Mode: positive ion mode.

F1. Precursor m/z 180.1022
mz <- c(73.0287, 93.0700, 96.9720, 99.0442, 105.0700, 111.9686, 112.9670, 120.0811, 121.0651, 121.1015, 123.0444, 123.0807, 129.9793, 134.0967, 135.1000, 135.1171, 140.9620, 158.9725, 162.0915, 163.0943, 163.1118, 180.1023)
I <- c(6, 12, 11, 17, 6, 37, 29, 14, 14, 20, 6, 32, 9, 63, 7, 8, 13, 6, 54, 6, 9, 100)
Ion formula C10H14NO2+; adduct and structure open. May be an in-source fragment. Confidence 1.00. Elutes at 200 s.

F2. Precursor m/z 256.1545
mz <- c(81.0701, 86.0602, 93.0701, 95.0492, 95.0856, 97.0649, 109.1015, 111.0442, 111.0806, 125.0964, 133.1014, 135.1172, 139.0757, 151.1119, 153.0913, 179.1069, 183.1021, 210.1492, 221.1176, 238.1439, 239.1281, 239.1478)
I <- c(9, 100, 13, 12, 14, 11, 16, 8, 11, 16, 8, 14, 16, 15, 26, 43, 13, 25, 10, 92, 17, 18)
Ion formula C13H22NO4+; adduct and structure open. Confidence 0.99. Elutes at 191 s.

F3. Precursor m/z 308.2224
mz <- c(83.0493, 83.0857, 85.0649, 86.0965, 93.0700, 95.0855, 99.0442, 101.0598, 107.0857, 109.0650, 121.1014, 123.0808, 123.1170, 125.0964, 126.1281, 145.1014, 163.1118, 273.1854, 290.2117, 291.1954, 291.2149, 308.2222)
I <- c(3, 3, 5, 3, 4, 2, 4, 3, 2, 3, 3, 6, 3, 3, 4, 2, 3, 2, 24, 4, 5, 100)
Ion formula C18H30NO3+; adduct and structure open. Confidence 1.00. Elutes at 212 s.

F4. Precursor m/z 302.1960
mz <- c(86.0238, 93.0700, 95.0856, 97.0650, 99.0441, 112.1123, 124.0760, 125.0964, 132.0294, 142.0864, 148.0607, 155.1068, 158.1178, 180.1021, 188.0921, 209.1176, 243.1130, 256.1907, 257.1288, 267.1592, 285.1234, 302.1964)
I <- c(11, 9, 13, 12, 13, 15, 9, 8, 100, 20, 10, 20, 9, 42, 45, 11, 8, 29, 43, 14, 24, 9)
Ion C15H28NO5+, likely [M+H]+ of C15H27NO5; structure open. Class: Carboxylic acids and derivatives. Confidence 0.92. Elutes at 195 s.

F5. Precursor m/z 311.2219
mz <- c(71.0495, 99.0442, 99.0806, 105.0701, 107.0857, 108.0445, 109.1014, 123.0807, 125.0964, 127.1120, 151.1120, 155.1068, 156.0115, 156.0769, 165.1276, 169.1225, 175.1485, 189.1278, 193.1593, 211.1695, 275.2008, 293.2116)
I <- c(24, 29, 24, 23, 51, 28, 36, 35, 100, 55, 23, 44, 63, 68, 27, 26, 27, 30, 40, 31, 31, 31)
Ion formula C18H31O4+; adduct and structure open. Confidence 0.99. Elutes at 211 s.

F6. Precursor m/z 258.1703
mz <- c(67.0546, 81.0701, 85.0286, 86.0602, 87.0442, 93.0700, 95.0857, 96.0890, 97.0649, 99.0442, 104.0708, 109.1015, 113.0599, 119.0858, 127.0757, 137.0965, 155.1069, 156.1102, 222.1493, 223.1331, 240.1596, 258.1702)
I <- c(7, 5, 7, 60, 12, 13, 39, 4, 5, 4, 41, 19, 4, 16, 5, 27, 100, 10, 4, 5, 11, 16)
Ion formula C13H24NO4+; adduct and structure open. Confidence 1.00. Elutes at 202 s.

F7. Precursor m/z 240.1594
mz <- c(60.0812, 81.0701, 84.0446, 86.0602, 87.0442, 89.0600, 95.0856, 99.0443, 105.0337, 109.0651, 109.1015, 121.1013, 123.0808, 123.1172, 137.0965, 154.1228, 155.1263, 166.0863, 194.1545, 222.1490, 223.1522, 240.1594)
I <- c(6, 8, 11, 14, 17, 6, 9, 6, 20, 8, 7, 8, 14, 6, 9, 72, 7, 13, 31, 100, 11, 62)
Ion formula C13H22NO3+; adduct and structure open. Confidence 1.00. Elutes at 200 s.

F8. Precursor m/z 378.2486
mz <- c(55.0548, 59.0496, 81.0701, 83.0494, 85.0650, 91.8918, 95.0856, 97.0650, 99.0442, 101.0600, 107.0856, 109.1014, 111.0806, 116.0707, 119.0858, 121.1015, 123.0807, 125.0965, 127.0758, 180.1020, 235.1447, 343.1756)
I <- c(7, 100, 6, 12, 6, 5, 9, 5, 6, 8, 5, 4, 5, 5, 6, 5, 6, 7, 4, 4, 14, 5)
Ion C18H36NO7+, likely [M+NH4]+ of C18H32O7; structure open. Confidence 0.95. Elutes at 207 s.

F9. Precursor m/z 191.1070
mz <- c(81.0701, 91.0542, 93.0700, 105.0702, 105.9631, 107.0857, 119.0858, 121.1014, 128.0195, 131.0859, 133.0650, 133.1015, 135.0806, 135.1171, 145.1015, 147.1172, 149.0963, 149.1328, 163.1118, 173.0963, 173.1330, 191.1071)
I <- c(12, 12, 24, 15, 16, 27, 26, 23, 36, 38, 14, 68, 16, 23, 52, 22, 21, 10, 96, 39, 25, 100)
Ion formula C12H15O2+; adduct and structure open. Confidence 1.00. Elutes at 196 s.

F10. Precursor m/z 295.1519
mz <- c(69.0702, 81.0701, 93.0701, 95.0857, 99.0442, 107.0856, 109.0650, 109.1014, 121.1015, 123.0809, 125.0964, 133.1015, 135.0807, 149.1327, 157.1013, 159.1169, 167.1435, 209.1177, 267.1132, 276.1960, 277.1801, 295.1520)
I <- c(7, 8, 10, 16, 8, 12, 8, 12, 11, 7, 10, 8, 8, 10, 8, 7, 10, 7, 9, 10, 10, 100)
Ion formula C14H24NaO5+; adduct and structure open. Another ion of the same compound would help confirm this. Confidence 0.95. Elutes at 197 s.

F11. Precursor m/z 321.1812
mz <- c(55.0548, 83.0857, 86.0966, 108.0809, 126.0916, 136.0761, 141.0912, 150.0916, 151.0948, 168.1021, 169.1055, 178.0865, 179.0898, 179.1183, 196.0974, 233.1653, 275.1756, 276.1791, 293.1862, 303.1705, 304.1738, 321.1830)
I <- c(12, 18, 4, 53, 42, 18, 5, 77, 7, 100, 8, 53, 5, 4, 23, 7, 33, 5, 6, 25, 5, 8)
Ion formula C17H25N2O4+; adduct and structure open. Confidence 1.00. Elutes at 201 s.

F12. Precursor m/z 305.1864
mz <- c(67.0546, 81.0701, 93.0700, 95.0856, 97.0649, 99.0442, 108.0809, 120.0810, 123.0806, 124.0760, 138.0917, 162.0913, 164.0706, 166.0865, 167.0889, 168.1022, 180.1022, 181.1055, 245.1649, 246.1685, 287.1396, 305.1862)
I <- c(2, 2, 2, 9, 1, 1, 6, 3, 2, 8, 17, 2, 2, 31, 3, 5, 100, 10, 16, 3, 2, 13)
Ion formula C17H25N2O3+; adduct and structure open. Confidence 0.98. Elutes at 188 s.

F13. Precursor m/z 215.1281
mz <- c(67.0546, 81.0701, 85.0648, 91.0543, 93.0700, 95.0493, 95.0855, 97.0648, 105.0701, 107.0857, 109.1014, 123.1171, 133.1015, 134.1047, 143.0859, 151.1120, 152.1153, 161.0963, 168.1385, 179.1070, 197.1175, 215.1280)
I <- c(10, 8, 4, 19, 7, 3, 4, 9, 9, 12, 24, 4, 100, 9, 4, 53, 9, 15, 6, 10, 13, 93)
Ion formula C11H19O4+; adduct and structure open. Confidence 1.00. Elutes at 199 s.

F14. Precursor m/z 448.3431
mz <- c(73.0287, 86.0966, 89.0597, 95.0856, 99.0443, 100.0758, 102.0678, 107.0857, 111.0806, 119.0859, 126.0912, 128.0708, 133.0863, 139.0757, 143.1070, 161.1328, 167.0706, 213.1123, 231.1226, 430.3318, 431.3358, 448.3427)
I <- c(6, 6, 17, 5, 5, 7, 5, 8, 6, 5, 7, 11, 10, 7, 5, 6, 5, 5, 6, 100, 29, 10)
Ion formula C27H46NO4+; adduct and structure open. Confidence 0.93. Elutes at 202 s.

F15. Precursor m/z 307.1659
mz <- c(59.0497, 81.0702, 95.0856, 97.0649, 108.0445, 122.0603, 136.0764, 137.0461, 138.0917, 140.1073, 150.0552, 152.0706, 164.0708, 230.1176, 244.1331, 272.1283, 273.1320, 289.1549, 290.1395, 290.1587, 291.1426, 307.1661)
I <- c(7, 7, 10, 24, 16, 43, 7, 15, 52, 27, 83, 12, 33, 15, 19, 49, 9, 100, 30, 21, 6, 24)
Ion formula C16H23N2O4+; adduct and structure open. Confidence 0.98. Elutes at 192 s.

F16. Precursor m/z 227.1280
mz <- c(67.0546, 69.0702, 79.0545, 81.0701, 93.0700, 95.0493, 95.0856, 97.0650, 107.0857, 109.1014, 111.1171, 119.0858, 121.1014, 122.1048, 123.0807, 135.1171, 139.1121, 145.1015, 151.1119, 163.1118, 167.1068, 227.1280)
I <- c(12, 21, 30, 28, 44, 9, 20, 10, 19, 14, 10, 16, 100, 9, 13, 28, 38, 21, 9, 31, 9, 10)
Ion formula C12H19O4+; adduct and structure open. Confidence 1.00. Elutes at 188 s.

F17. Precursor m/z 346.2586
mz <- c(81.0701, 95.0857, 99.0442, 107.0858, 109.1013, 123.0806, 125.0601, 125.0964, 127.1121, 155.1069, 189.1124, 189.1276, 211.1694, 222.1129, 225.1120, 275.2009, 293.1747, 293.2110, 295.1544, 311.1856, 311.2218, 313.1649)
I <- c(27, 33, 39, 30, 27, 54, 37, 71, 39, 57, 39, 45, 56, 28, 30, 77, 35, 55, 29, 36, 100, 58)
Ion C18H36NO5+, likely [M+NH4]+ of C18H32O5; structure open. Confidence 0.95. Elutes at 207 s.

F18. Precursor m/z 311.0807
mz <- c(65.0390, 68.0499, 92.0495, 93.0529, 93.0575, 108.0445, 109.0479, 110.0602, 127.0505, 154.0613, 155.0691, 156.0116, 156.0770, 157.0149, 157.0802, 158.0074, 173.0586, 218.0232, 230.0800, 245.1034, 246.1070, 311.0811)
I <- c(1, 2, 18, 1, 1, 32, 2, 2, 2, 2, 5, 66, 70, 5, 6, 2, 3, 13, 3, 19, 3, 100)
[M+H]+ of Sulfadimethoxine (C12H14N4O4S); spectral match. COc1cc(NS(=O)(=O)c2ccc(N)cc2)nc(OC)n1 Ambiguous: Sulfadoxine (COc1ncnc(NS(=O)(=O)c2ccc(N)cc2)c1OC) fits too. Belongs to Benzene and substituted derivatives. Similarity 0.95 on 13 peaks. Elutes at 205 s.

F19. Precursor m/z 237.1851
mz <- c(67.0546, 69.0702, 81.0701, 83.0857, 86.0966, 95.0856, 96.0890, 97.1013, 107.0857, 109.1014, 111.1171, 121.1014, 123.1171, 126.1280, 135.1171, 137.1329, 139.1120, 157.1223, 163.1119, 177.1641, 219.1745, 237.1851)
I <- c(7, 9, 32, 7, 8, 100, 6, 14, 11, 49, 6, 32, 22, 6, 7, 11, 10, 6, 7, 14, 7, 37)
Ion C15H25O2+, likely [M+H]+ of C15H24O2; structure open. Confidence 0.87. Elutes at 190 s.

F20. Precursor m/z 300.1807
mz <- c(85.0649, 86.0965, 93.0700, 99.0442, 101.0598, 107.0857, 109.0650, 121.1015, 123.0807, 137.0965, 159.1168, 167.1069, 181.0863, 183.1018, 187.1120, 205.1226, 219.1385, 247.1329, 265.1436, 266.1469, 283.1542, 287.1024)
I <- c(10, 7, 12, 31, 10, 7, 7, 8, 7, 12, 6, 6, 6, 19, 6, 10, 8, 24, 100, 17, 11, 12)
Ion formula C15H26NO5+; adduct and structure open. Confidence 1.00. Elutes at 204 s.

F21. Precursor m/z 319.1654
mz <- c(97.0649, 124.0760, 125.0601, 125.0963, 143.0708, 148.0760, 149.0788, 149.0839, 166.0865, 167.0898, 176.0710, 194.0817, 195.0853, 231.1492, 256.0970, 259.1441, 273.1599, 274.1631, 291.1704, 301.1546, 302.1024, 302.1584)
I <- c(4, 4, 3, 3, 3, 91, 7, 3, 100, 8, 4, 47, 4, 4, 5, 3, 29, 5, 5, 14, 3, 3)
Ion C17H23N2O4+, likely [M+H]+ of C17H22N2O4; structure open. Confidence 0.95. Elutes at 193 s.

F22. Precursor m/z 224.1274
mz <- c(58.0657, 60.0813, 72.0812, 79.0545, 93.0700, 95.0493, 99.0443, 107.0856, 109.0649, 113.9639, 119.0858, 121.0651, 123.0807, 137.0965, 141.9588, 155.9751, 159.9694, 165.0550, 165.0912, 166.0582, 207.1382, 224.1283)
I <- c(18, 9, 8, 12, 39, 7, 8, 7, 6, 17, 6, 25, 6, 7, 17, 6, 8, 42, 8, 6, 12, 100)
Ion formula C12H18NO3+; adduct and structure open. Confidence 0.98. Elutes at 191 s.

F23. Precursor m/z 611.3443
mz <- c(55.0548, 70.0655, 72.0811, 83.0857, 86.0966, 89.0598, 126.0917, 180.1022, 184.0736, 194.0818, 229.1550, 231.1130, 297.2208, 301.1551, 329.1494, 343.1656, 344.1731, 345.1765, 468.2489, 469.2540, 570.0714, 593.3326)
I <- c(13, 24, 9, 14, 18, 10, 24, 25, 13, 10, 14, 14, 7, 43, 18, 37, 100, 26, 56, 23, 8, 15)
Ion C33H47N4O7+, likely [M+H]+ of C33H46N4O7; structure open. Class: Tetrapyrroles and derivatives. Confidence 0.93. Elutes at 198 s.

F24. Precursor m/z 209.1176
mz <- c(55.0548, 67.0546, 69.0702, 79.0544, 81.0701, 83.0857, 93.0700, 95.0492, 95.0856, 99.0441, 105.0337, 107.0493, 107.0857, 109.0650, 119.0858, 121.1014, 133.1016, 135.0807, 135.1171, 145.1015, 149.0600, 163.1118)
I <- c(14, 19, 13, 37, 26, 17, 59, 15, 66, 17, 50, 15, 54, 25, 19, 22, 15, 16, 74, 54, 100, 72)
Ion formula C12H17O3+; adduct and structure open. Confidence 1.00. Elutes at 214 s.

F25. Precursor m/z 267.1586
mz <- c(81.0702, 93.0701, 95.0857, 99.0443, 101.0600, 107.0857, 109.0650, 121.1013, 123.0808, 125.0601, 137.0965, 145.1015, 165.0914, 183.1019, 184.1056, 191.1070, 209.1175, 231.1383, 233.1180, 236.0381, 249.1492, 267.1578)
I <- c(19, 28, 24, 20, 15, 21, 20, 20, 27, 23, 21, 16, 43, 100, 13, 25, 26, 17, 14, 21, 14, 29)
Ion formula C15H23O4+; adduct and structure open. Confidence 1.00. Elutes at 211 s.

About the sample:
Source: Homo sapiens
Acquired on: Q Exactive
Study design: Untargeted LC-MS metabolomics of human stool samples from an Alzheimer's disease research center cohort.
Run details: material: stool
Project: U19 Stanford ADRC Samples
